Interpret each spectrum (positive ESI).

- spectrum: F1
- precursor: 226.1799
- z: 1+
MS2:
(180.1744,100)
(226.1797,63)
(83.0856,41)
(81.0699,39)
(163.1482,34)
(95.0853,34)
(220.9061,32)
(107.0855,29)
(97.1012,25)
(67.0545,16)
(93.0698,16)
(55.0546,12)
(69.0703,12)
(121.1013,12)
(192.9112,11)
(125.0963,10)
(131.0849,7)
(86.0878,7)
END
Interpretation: Ion formula C13H24NO2+; adduct and structure open. (p = 1.00). Observed at 4.3 min.
Assigned peaks: 55.0546 C4H7+ | 67.0545 C5H7+ | 69.0703 C5H9+ | 81.0699 C6H9+ | 83.0856 C6H11+ | 93.0698 C7H9+ | 95.0853 C7H11+ | 97.1012 C7H13+ | 107.0855 C8H11+ | 121.1013 C9H13+ | 125.0963 C8H13O+ | 131.0849 C10H11+ (C3H13NO2 lost) | 163.1482 C12H19+ (CH5NO2 lost) | 180.1744 C12H22N+ (CH2O2 lost) | 226.1797 precursor

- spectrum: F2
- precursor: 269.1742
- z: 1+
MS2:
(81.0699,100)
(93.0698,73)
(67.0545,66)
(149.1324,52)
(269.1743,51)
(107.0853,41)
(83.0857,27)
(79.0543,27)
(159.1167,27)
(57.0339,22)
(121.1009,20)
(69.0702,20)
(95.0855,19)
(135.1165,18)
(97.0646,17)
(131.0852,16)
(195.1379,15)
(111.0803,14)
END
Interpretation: Ion formula C15H25O4+; adduct and structure open. (p = 1.00). Observed at 4.3 min.
Assigned peaks: 57.0339 C3H5O+ | 67.0545 C5H7+ | 69.0702 C5H9+ | 79.0543 C6H7+ | 81.0699 C6H9+ | 83.0857 C6H11+ | 93.0698 C7H9+ | 95.0855 C7H11+ | 97.0646 C6H9O+ | 107.0853 C8H11+ | 111.0803 C7H11O+ | 121.1009 C9H13+ | 131.0852 C10H11+ | 135.1165 C10H15+ | 149.1324 C11H17+ | 159.1167 C12H15+ | 195.1379 C12H19O2+ (C3H6O2 lost) | 269.1743 precursor

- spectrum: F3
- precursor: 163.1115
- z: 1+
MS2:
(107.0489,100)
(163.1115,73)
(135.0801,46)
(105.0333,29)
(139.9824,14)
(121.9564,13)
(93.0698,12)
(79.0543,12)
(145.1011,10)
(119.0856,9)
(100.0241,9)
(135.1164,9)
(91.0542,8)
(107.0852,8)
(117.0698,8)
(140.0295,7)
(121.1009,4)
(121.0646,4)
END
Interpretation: Ion formula C11H15O+; adduct and structure open. May be an in-source fragment. (p = 1.00). Observed at 4.3 min.
Assigned peaks: 79.0543 C6H7+ (C5H8O lost) | 91.0542 C7H7+ (C4H8O lost) | 93.0698 C7H9+ (C4H6O lost) | 105.0333 C7H5O+ (C4H10 lost) | 107.0489 C7H7O+ (C4H8 lost) | 107.0852 C8H11+ (C3H4O lost) | 117.0698 C9H9+ (C2H6O lost) | 119.0856 C9H11+ (C2H4O lost) | 121.0646 C8H9O+ (C3H6 lost) | 121.1009 C9H13+ (C2H2O lost) | 135.0801 C9H11O+ (C2H4 lost) | 135.1164 C10H15+ (CO lost) | 145.1011 C11H13+ (H2O lost) | 163.1115 precursor

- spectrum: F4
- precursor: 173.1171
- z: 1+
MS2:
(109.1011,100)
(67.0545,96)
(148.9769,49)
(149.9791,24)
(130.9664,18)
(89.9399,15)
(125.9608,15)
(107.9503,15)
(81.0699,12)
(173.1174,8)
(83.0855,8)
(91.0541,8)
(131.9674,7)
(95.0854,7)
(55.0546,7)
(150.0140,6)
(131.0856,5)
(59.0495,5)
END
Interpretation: C9H17O3+; most likely C9H16O3 as [M+H]+. No structure assigned. (p = 0.91). Observed at 4.4 min.
Assigned peaks: 55.0546 C4H7+ | 59.0495 C3H7O+ | 67.0545 C5H7+ | 81.0699 C6H9+ (C3H8O3 lost) | 83.0855 C6H11+ (C3H6O3 lost) | 91.0541 C7H7+ (C2H10O3 lost) | 95.0854 C7H11+ (C2H6O3 lost) | 109.1011 C8H13+ (CH2O2 + H2O lost) | 173.1174 precursor

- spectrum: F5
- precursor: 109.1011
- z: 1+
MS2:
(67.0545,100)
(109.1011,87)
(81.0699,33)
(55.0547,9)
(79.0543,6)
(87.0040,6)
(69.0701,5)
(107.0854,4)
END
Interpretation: Ion formula C8H13+; adduct and structure open. (p = 1.00). Observed at 4.4 min.
Assigned peaks: 55.0547 C4H7+ (C4H6 lost) | 67.0545 C5H7+ (C3H6 lost) | 69.0701 C5H9+ (C3H4 lost) | 79.0543 C6H7+ (C2H6 lost) | 81.0699 C6H9+ (C2H4 lost) | 109.1011 precursor

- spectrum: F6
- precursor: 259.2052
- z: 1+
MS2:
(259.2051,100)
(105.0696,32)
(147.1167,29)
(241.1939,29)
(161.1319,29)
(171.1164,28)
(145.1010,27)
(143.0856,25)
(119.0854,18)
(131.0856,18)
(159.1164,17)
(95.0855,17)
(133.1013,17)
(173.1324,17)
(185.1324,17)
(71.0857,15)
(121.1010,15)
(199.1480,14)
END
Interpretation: Ion formula C18H27O+; adduct and structure open. Class: Fatty Acyls. (p = 1.00). Observed at 4.4 min.
Assigned peaks: 71.0857 C5H11+ | 95.0855 C7H11+ | 105.0696 C8H9+ | 119.0854 C9H11+ | 121.1010 C9H13+ | 131.0856 C10H11+ | 133.1013 C10H13+ | 143.0856 C11H11+ | 145.1010 C11H13+ | 147.1167 C11H15+ | 159.1164 C12H15+ | 161.1319 C12H17+ (C6H10O lost) | 171.1164 C13H15+ (C5H12O lost) | 173.1324 C13H17+ (C5H10O lost) | 185.1324 C14H17+ (C4H10O lost) | 199.1480 C15H19+ (C3H8O lost) | 241.1939 C18H25+ (H2O lost) | 259.2051 precursor

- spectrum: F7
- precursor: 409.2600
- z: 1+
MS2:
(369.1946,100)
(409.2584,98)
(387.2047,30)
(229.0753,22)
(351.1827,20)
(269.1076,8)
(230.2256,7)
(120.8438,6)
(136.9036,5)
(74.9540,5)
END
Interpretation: No confident match or formula. Observed at 4.4 min.

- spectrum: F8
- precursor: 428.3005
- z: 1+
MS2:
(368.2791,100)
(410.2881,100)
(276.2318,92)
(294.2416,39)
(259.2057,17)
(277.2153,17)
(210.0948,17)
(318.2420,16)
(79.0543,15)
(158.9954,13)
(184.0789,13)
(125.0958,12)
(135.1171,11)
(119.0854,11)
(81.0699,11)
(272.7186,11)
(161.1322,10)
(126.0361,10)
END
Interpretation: Ion formula C23H42NO6+; adduct and structure open. (p = 0.99). Observed at 4.4 min.
Assigned peaks: 79.0543 C6H7+ | 81.0699 C6H9+ | 119.0854 C9H11+ | 125.0958 C8H13O+ | 135.1171 C10H15+ | 161.1322 C12H17+ | 276.2318 C18H30NO+ | 277.2153 C18H29O2+ | 294.2416 C18H32NO2+ | 318.2420 C20H32NO2+ | 368.2791 C21H38NO4+ (C2H4O2 lost)

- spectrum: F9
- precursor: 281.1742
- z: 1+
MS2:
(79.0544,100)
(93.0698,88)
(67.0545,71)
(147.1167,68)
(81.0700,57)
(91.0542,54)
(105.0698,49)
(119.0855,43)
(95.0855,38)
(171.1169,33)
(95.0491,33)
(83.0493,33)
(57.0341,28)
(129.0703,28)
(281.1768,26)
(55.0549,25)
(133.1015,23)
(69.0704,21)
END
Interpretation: Ion formula C16H25O4+; adduct and structure open. (p = 1.00). Observed at 4.5 min.
Assigned peaks: 55.0549 C4H7+ | 57.0341 C3H5O+ | 67.0545 C5H7+ | 69.0704 C5H9+ | 79.0544 C6H7+ | 81.0700 C6H9+ | 83.0493 C5H7O+ | 91.0542 C7H7+ | 93.0698 C7H9+ | 95.0491 C6H7O+ | 95.0855 C7H11+ | 105.0698 C8H9+ | 119.0855 C9H11+ | 129.0703 C10H9+ | 133.1015 C10H13+ | 147.1167 C11H15+ | 171.1169 C13H15+ | 281.1768 precursor

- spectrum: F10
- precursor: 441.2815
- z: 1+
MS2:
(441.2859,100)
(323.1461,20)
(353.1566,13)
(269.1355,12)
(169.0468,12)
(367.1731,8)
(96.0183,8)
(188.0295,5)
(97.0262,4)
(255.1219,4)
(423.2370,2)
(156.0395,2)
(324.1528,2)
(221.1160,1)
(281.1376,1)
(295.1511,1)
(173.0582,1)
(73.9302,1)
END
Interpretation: Not annotated. Observed at 4.5 min.

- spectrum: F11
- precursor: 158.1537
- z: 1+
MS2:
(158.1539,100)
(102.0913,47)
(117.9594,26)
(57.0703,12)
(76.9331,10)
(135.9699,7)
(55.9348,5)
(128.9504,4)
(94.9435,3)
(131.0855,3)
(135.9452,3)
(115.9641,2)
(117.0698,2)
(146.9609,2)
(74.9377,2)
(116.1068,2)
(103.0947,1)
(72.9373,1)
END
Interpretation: C9H20NO+; most likely C9H19NO as [M+H]+. No structure assigned. (p = 0.93). Observed at 4.6 min.
Assigned peaks: 57.0703 C4H9+ | 102.0913 C5H12NO+ (C4H8 lost) | 158.1539 precursor

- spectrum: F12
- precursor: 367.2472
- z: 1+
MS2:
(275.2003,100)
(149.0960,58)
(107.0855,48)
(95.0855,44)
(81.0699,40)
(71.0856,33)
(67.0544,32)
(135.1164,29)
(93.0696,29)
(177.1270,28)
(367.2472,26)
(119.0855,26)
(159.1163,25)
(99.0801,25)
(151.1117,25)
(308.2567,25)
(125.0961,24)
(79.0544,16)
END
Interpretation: Ion formula C21H35O5+; adduct and structure open. (p = 0.99). Observed at 4.6 min.
Assigned peaks: 67.0544 C5H7+ | 71.0856 C5H11+ | 79.0544 C6H7+ | 81.0699 C6H9+ | 93.0696 C7H9+ | 95.0855 C7H11+ | 99.0801 C6H11O+ | 107.0855 C8H11+ | 119.0855 C9H11+ | 125.0961 C8H13O+ | 135.1164 C10H15+ | 149.0960 C10H13O+ | 151.1117 C10H15O+ | 159.1163 C12H15+ | 177.1270 C12H17O+ | 275.2003 C18H27O2+ (C3H8O3 lost) | 367.2472 precursor

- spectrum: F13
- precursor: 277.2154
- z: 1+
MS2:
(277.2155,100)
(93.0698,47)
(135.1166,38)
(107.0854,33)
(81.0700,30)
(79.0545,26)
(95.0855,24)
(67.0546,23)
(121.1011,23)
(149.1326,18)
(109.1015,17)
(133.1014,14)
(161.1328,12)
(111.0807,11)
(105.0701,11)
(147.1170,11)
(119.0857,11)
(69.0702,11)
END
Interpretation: Ion formula C18H29O2+; adduct and structure open. (p = 1.00). Observed at 4.6 min.
Assigned peaks: 67.0546 C5H7+ | 69.0702 C5H9+ | 79.0545 C6H7+ | 81.0700 C6H9+ | 93.0698 C7H9+ | 95.0855 C7H11+ | 105.0701 C8H9+ | 107.0854 C8H11+ | 109.1015 C8H13+ | 111.0807 C7H11O+ | 119.0857 C9H11+ | 121.1011 C9H13+ | 133.1014 C10H13+ | 135.1166 C10H15+ | 147.1170 C11H15+ | 149.1326 C11H17+ | 161.1328 C12H17+ | 277.2155 precursor

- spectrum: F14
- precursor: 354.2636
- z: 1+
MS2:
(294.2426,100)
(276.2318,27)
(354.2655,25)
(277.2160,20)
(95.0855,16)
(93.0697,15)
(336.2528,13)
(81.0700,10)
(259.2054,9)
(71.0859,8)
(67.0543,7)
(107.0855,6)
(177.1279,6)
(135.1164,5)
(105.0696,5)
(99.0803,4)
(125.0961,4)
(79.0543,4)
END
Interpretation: Ion formula C20H36NO4+; adduct and structure open. (p = 1.00). Observed at 4.6 min.
Assigned peaks: 67.0543 C5H7+ | 71.0859 C5H11+ | 79.0543 C6H7+ | 81.0700 C6H9+ | 93.0697 C7H9+ | 95.0855 C7H11+ | 99.0803 C6H11O+ | 105.0696 C8H9+ | 107.0855 C8H11+ | 125.0961 C8H13O+ | 135.1164 C10H15+ | 177.1279 C12H17O+ | 259.2054 C18H27O+ (C2H9NO3 lost) | 276.2318 C18H30NO+ (C2H6O3 lost) | 277.2160 C18H29O2+ (C2H7NO2 lost) | 294.2426 C18H32NO2+ (C2H4O2 lost) | 336.2528 C20H34NO3+ (H2O lost) | 354.2655 precursor

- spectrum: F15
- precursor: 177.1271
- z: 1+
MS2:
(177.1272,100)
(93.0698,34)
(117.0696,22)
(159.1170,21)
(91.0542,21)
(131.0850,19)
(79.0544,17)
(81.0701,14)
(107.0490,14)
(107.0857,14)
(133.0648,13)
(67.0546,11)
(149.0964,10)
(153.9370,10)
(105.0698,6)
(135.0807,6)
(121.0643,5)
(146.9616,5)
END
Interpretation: Ion formula C12H17O+; adduct and structure open. (p = 1.00). Observed at 4.7 min.
Assigned peaks: 67.0546 C5H7+ | 79.0544 C6H7+ (C6H10O lost) | 81.0701 C6H9+ (C6H8O lost) | 91.0542 C7H7+ (C5H10O lost) | 93.0698 C7H9+ (C5H8O lost) | 105.0698 C8H9+ (C4H8O lost) | 107.0490 C7H7O+ (C5H10 lost) | 107.0857 C8H11+ (C4H6O lost) | 117.0696 C9H9+ (C3H8O lost) | 121.0643 C8H9O+ (C4H8 lost) | 131.0850 C10H11+ (C2H6O lost) | 133.0648 C9H9O+ (C3H8 lost) | 135.0807 C9H11O+ (C3H6 lost) | 149.0964 C10H13O+ (C2H4 lost) | 159.1170 C12H15+ (H2O lost) | 177.1272 precursor

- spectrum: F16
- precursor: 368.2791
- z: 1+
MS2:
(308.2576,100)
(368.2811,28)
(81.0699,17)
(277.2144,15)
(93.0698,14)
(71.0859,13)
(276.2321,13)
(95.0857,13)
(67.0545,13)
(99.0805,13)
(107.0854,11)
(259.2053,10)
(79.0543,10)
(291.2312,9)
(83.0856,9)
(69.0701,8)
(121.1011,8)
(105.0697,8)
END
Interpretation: Ion formula C21H38NO4+; adduct and structure open. (p = 1.00). Observed at 4.7 min.
Assigned peaks: 67.0545 C5H7+ | 69.0701 C5H9+ | 71.0859 C5H11+ | 79.0543 C6H7+ | 81.0699 C6H9+ | 83.0856 C6H11+ | 93.0698 C7H9+ | 95.0857 C7H11+ | 99.0805 C6H11O+ | 105.0697 C8H9+ | 107.0854 C8H11+ | 121.1011 C9H13+ | 259.2053 C18H27O+ | 276.2321 C18H30NO+ (C3H8O3 lost) | 291.2312 C19H31O2+ (C2H7NO2 lost) | 308.2576 C19H34NO2+ (C2H4O2 lost) | 368.2811 precursor

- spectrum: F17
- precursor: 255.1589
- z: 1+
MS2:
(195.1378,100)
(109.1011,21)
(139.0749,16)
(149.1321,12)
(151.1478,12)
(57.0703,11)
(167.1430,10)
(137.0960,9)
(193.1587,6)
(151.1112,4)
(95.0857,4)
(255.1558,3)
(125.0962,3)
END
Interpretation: C14H23O4+; most likely C14H22O4 as [M+H]+. No structure assigned. (p = 0.91). Observed at 4.7 min.
Assigned peaks: 57.0703 C4H9+ | 109.1011 C8H13+ | 137.0960 C9H13O+ | 139.0749 C8H11O2+ | 149.1321 C11H17+ | 151.1478 C11H19+ | 167.1430 C11H19O+ (C3H4O3 lost) | 193.1587 C13H21O+ (CH2O3 lost) | 195.1378 C12H19O2+ (C2H4O2 lost) | 255.1558 precursor

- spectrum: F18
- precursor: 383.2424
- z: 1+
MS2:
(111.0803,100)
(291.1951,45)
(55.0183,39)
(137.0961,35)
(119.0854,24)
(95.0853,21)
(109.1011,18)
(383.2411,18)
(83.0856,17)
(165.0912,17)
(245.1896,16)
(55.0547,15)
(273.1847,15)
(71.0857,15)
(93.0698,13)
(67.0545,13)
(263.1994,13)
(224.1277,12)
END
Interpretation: Ion formula C21H35O6+; adduct and structure open. (p = 0.95). Observed at 4.7 min.
Assigned peaks: 55.0183 C3H3O+ | 55.0547 C4H7+ | 67.0545 C5H7+ | 71.0857 C5H11+ | 83.0856 C6H11+ | 93.0698 C7H9+ | 95.0853 C7H11+ | 109.1011 C8H13+ | 111.0803 C7H11O+ | 119.0854 C9H11+ | 137.0961 C9H13O+ | 165.0912 C10H13O2+ | 245.1896 C17H25O+ | 263.1994 C17H27O2+ | 273.1847 C18H25O2+ | 291.1951 C18H27O3+ (C3H8O3 lost) | 383.2411 precursor

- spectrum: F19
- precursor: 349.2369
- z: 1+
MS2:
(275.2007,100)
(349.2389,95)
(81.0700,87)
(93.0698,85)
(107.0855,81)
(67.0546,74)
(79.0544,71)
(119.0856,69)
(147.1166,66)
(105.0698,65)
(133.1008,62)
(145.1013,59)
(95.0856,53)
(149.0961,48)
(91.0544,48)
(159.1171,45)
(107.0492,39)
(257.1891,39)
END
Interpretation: Ion formula C21H33O4+; adduct and structure open. (p = 0.99). Observed at 4.8 min.
Assigned peaks: 67.0546 C5H7+ | 79.0544 C6H7+ | 81.0700 C6H9+ | 91.0544 C7H7+ | 93.0698 C7H9+ | 95.0856 C7H11+ | 105.0698 C8H9+ | 107.0492 C7H7O+ | 107.0855 C8H11+ | 119.0856 C9H11+ | 133.1008 C10H13+ | 145.1013 C11H13+ | 147.1166 C11H15+ | 149.0961 C10H13O+ | 159.1171 C12H15+ | 257.1891 C18H25O+ (C3H8O3 lost) | 275.2007 C18H27O2+ (C3H6O2 lost) | 349.2389 precursor

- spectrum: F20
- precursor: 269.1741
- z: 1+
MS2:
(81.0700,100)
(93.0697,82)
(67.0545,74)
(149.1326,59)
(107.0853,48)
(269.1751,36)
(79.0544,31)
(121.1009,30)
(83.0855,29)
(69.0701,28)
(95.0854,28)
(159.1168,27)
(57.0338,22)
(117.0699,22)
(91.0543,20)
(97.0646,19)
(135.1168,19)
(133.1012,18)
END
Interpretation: Ion formula C15H25O4+; adduct and structure open. (p = 1.00). Observed at 4.8 min.
Assigned peaks: 57.0338 C3H5O+ | 67.0545 C5H7+ | 69.0701 C5H9+ | 79.0544 C6H7+ | 81.0700 C6H9+ | 83.0855 C6H11+ | 91.0543 C7H7+ | 93.0697 C7H9+ | 95.0854 C7H11+ | 97.0646 C6H9O+ | 107.0853 C8H11+ | 117.0699 C9H9+ | 121.1009 C9H13+ | 133.1012 C10H13+ | 135.1168 C10H15+ | 149.1326 C11H17+ | 159.1168 C12H15+ | 269.1751 precursor

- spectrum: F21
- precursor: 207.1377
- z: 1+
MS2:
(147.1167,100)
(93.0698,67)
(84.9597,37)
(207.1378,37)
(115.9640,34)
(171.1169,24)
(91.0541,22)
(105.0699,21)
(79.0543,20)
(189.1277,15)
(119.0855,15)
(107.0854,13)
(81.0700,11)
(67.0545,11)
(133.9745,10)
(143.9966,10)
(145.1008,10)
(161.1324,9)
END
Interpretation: Ion formula C13H19O2+; adduct and structure open. (p = 1.00). Observed at 4.9 min.
Assigned peaks: 67.0545 C5H7+ | 79.0543 C6H7+ | 81.0700 C6H9+ | 91.0541 C7H7+ | 93.0698 C7H9+ | 105.0699 C8H9+ | 107.0854 C8H11+ | 119.0855 C9H11+ (C4H8O2 lost) | 145.1008 C11H13+ (C2H6O2 lost) | 147.1167 C11H15+ (C2H4O2 lost) | 161.1324 C12H17+ (CH2O2 lost) | 171.1169 C13H15+ (2 H2O lost) | 189.1277 C13H17O+ (H2O lost) | 207.1378 precursor

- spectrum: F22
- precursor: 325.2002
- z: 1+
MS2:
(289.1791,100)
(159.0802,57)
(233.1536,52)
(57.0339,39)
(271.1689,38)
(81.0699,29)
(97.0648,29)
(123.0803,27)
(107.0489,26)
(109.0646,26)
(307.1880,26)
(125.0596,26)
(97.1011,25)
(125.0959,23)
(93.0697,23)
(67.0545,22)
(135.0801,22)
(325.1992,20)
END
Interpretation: Ion formula C18H29O5+; adduct and structure open. Another ion of the same compound would help confirm this. (p = 0.97). Observed at 4.9 min.
Assigned peaks: 57.0339 C3H5O+ | 67.0545 C5H7+ | 81.0699 C6H9+ | 93.0697 C7H9+ | 97.0648 C6H9O+ | 97.1011 C7H13+ | 107.0489 C7H7O+ | 109.0646 C7H9O+ | 123.0803 C8H11O+ | 125.0596 C7H9O2+ | 125.0959 C8H13O+ | 135.0801 C9H11O+ | 159.0802 C11H11O+ | 233.1536 C15H21O2+ (C3H8O3 lost) | 271.1689 C18H23O2+ (3 H2O lost) | 289.1791 C18H25O3+ (2 H2O lost) | 325.1992 precursor

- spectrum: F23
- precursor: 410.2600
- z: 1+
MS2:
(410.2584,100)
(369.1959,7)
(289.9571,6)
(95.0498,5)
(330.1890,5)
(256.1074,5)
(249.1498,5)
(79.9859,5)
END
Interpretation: Unknown. Observed at 4.9 min.

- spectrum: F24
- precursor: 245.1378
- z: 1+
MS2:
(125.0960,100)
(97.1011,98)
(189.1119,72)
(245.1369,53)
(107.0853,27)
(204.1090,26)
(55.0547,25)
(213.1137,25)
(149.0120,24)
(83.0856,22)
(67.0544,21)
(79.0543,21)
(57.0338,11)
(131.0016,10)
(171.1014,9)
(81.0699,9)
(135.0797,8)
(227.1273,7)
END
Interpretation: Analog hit: Diethyl 2-methyl-3-oxosuccinate | CCOC(=O)C(=O)C(C)C(=O)OCC | [M+H]+ | delta +42.0470 | +C3H6. So [M+H]+ of C12H20O5. Treat the relationship as a lead only. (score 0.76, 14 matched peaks). Observed at 4.9 min.
Assigned peaks: 55.0547 C4H7+ | 57.0338 C3H5O+ | 67.0544 C5H7+ | 79.0543 C6H7+ | 81.0699 C6H9+ | 83.0856 C6H11+ | 97.1011 C7H13+ | 107.0853 C8H11+ | 125.0960 C8H13O+ | 135.0797 C9H11O+ | 171.1014 C9H15O3+ (C3H6O2 lost) | 189.1119 C9H17O4+ (C3H4O lost) | 245.1369 precursor

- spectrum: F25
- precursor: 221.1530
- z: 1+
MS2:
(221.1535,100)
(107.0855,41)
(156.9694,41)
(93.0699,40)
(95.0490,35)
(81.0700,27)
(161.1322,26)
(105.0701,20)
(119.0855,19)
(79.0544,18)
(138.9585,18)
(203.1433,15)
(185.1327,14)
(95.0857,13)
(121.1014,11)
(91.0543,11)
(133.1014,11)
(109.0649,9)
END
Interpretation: Ion formula C14H21O2+; adduct and structure open. (p = 1.00). Observed at 4.9 min.
Assigned peaks: 79.0544 C6H7+ | 81.0700 C6H9+ | 91.0543 C7H7+ | 93.0699 C7H9+ | 95.0490 C6H7O+ | 95.0857 C7H11+ | 105.0701 C8H9+ | 107.0855 C8H11+ | 109.0649 C7H9O+ | 119.0855 C9H11+ | 121.1014 C9H13+ | 133.1014 C10H13+ (C4H8O2 lost) | 161.1322 C12H17+ (C2H4O2 lost) | 185.1327 C14H17+ (2 H2O lost) | 203.1433 C14H19O+ (H2O lost) | 221.1535 precursor

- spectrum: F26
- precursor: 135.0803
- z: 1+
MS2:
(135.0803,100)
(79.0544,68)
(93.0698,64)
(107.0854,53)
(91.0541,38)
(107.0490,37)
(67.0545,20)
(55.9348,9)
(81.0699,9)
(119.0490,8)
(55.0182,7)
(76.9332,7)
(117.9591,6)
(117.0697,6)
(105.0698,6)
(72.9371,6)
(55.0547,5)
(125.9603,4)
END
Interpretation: Ion formula C9H11O+; adduct and structure open. (p = 1.00). Observed at 5.0 min.
Assigned peaks: 55.0182 C3H3O+ (C6H8 lost) | 55.0547 C4H7+ (C5H4O lost) | 67.0545 C5H7+ (C4H4O lost) | 79.0544 C6H7+ (C3H4O lost) | 81.0699 C6H9+ (C3H2O lost) | 91.0541 C7H7+ (C2H4O lost) | 93.0698 C7H9+ (C2H2O lost) | 105.0698 C8H9+ (CH2O lost) | 107.0490 C7H7O+ (C2H4 lost) | 107.0854 C8H11+ (CO lost) | 117.0697 C9H9+ (H2O lost) | 119.0490 C8H7O+ (CH4 lost) | 135.0803 precursor

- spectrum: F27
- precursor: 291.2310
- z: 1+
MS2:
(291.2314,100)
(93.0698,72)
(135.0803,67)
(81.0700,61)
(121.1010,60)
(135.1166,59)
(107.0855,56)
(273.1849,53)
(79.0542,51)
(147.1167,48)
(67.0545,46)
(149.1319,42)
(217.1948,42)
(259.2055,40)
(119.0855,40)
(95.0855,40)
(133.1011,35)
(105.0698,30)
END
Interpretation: Ion formula C19H31O2+; adduct and structure open. Class: Fatty Acyls. (p = 1.00). Observed at 5.1 min.
Assigned peaks: 67.0545 C5H7+ | 79.0542 C6H7+ | 81.0700 C6H9+ | 93.0698 C7H9+ | 95.0855 C7H11+ | 105.0698 C8H9+ | 107.0855 C8H11+ | 119.0855 C9H11+ | 121.1010 C9H13+ | 133.1011 C10H13+ | 135.0803 C9H11O+ | 135.1166 C10H15+ | 147.1167 C11H15+ | 149.1319 C11H17+ | 217.1948 C16H25+ (C3H6O2 lost) | 259.2055 C18H27O+ (CH4O lost) | 291.2314 precursor

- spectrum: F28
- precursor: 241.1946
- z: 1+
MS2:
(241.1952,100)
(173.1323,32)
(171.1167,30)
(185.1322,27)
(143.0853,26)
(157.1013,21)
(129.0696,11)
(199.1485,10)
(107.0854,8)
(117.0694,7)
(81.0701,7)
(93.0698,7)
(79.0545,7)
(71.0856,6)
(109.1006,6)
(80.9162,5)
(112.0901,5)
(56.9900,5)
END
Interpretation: Ion formula C18H25+; adduct and structure open. (p = 0.99). Observed at 5.1 min.
Assigned peaks: 71.0856 C5H11+ | 79.0545 C6H7+ | 81.0701 C6H9+ | 93.0698 C7H9+ | 107.0854 C8H11+ | 109.1006 C8H13+ | 117.0694 C9H9+ | 129.0696 C10H9+ | 143.0853 C11H11+ (C7H14 lost) | 157.1013 C12H13+ (C6H12 lost) | 171.1167 C13H15+ (C5H10 lost) | 173.1323 C13H17+ (C5H8 lost) | 185.1322 C14H17+ (C4H8 lost) | 199.1485 C15H19+ (C3H6 lost) | 241.1952 precursor

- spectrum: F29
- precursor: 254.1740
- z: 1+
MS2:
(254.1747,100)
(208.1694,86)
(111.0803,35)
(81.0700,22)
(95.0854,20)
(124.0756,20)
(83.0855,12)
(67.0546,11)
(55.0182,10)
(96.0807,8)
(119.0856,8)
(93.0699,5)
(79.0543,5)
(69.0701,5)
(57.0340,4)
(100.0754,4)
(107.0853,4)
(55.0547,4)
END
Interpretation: Ion formula C14H24NO3+; adduct and structure open. (p = 0.99). Observed at 5.1 min.
Assigned peaks: 55.0182 C3H3O+ | 55.0547 C4H7+ | 57.0340 C3H5O+ | 67.0546 C5H7+ | 69.0701 C5H9+ | 79.0543 C6H7+ | 81.0700 C6H9+ | 83.0855 C6H11+ | 93.0699 C7H9+ | 95.0854 C7H11+ | 96.0807 C6H10N+ | 100.0754 C5H10NO+ | 107.0853 C8H11+ | 111.0803 C7H11O+ | 119.0856 C9H11+ | 124.0756 C7H10NO+ | 208.1694 C13H22NO+ (CH2O2 lost) | 254.1747 precursor

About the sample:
Organism or sample type: Mus musculus
Instrument: Q Exactive
Sex: female
Extract: methanol-water (1:1)
Method: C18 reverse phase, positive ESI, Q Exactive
Material: ovary
Study: ABX 3D Mouse Plates 17-21
Keywords: Antibiotics, mouse models
Accession: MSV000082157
